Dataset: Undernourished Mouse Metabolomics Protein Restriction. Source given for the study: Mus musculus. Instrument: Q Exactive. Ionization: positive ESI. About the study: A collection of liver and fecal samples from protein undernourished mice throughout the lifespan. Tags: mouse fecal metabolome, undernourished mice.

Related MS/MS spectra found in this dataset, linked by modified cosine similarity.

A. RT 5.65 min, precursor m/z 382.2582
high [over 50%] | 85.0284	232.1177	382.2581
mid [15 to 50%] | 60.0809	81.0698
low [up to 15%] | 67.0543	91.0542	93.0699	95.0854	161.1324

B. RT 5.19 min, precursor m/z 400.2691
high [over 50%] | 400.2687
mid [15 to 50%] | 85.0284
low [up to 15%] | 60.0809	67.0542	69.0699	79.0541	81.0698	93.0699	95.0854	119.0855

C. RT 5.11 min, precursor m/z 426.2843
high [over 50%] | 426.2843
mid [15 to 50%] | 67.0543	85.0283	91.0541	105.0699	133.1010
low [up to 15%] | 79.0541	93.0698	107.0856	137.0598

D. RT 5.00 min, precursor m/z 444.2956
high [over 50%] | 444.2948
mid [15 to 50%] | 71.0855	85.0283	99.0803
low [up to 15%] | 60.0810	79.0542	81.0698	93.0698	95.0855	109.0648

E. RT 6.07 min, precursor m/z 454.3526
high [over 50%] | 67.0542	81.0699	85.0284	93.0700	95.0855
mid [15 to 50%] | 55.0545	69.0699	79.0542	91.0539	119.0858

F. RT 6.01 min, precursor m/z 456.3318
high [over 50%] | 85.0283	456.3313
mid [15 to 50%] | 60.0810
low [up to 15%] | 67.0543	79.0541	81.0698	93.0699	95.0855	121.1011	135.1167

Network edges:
F vs B: delta m/z 56.0627, +C4H8
F vs A: delta m/z 74.0735, +C4H10O
F vs E: delta m/z 1.9792, +O -CH2
F vs C: delta m/z 30.0474, +C2H6
D vs B: delta m/z 44.0265, +C2H4O

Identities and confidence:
F: Lipid: CAR 18:2;O2 (C25H45NO6, [M+H]+).
B: [M+H]+ of CAR 14:2;O2, C21H37NO6 (rule-based lipid annotation).
A: [M+H]+ of CAR 14:3;O, C21H35NO5 (rule-based lipid annotation). The places of the oxygens and of any double bond are not determined.
E: Level 3: CAR 19:2;O | C26H47NO5 | [M+H]+.
C: acylcarnitine; CAR 16:3;O2; C23H39NO6; [M+H]+.
D: Likely formula C23H41NO7 ([M+H]+, ion C23H42NO7+). Class: Fatty Acyls.
